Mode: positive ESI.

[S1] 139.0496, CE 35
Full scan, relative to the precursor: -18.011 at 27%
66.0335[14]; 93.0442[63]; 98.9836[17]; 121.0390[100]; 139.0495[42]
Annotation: C6H7N2O2+; most likely C6H6N2O2 as [M+H]+. No structure assigned. tR 228 s.
Structure candidates for C6H6N2O2 [M+H]+, most likely first: Urocanic acid, O=C(O)C=Cc1cnc[nH]1 28% | 2-aminonicotinic acid, Nc1ncccc1C(=O)O 9% | none of these 63%
Peak formulas, by exact mass: 139.0495: C6H7N2O2+ precursor | 121.0390: C6H5N2O+ (H2O lost) | 93.0442: C5H5N2+ (CH2O2 lost) | 66.0335: C4H4N+ (C2H3NO2 lost)

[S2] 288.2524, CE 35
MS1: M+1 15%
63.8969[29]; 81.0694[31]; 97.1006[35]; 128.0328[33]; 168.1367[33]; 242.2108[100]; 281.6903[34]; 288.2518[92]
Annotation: Ion formula C16H34NO3+; adduct and structure open. tR 228 s.
Structure candidates for C16H33NO3 [M+H]+, most likely first: 2,2-diethoxydodecanamide, CCCCCCCCCCC(OCC)(OCC)C(N)=O 12% | none of these 88%
Peak formulas, by exact mass: 288.2518: C16H34NO3+ precursor | 242.2108: C14H28NO2+ (C2H6O lost) | 97.1006: C7H13+ | 81.0694: C6H9+

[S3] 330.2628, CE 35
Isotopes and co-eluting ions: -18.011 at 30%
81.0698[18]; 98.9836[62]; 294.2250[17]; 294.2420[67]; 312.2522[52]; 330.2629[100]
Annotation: Ion formula C18H36NO4+; adduct and structure open. tR 228 s.
Structure candidates for C18H35NO4 [M+H]+, most likely first: CC1NC(CCCCCCCCCC(O)CC(=O)O)CCC1O 25% | CC(O)C1CCC(CCCCCCCCCC(O)CC(=O)O)N1 4% | none of these 71%
Peak formulas, by exact mass: 330.2629: C18H36NO4+ precursor | 312.2522: C18H34NO3+ (H2O lost) | 294.2420: C18H32NO2+ (2 H2O lost) | 81.0698: C6H9+

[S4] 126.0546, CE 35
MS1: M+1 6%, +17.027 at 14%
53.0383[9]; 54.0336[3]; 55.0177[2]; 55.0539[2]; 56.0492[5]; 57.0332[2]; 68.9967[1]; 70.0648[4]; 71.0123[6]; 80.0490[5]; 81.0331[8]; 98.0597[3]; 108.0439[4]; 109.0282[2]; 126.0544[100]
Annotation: C6H8NO2+; most likely C6H7NO2 as [M+H]+. No structure assigned. tR 229 s.
Structure candidates for C6H7NO2 [M+H]+, most likely first: 2-methyl-4H-1,4-oxazepin-5-one, CC1=CNC(=O)C=CO1 6% | Cc1occc(=O)c1N (in silico) 4% | Cc1c(N)occc1=O (in silico) 3% | none of these 87%
Peak formulas, by exact mass: 126.0544: C6H8NO2+ precursor | 109.0282: C6H5O2+ (NH3 lost) | 108.0439: C6H6NO+ (H2O lost) | 98.0597: C5H8NO+ (CO lost) | 81.0331: C5H5O+ (CH3NO lost) | 80.0490: C5H6N+ (CH2O2 lost) | 71.0123: C3H3O2+ (C3H5N lost) | 70.0648: C4H8N+ (C2O2 lost) | 68.9967: C3HO2+ (C3H7N lost) | 57.0332: C3H5O+ (C3H3NO lost) | 56.0492: C3H6N+ (C3H2O2 lost) | 55.0539: C4H7+ (C2HNO2 lost) | 55.0177: C3H3O+ (C3H5NO lost) | 54.0336: C3H4N+ (C3H4O2 lost) | 53.0383: C4H5+ (C2H3NO2 lost)

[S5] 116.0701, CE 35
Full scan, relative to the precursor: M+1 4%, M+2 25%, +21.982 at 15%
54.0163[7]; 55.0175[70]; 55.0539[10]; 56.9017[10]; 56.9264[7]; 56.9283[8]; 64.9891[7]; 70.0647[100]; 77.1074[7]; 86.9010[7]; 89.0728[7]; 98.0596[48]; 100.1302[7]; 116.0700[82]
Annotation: C5H10NO2+; most likely C5H9NO2 as [M+H]+. No structure assigned. tR 229 s.
Structure candidates for C5H9NO2 [M+H]+, most likely first: Proline, O=C(O)C1CCCN1 39% | 4-aminopent-4-enoic acid, C=C(N)CCC(=O)O 6% | 3-hydroxypiperidin-2-one, O=C1NCCCC1O 4% | none of these 51%
Peak formulas, by exact mass: 116.0700: C5H10NO2+ precursor | 98.0596: C5H8NO+ (H2O lost) | 70.0647: C4H8N+ (CH2O2 lost) | 55.0539: C4H7+ (CH3NO2 lost) | 55.0175: C3H3O+ (C2H7NO lost)

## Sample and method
Sample origin: Homo sapiens
Instrument: Obitrap ID-X Tribrid
Study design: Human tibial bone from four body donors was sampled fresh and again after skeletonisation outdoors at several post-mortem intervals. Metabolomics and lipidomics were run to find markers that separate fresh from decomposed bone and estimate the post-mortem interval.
Run details: material: tibial bone; clinical group: deceased body donor; method: HILIC, positive ESI, metabolomics; time: 872 days post-mortem; decomposition stage: Skeletonised
Dataset: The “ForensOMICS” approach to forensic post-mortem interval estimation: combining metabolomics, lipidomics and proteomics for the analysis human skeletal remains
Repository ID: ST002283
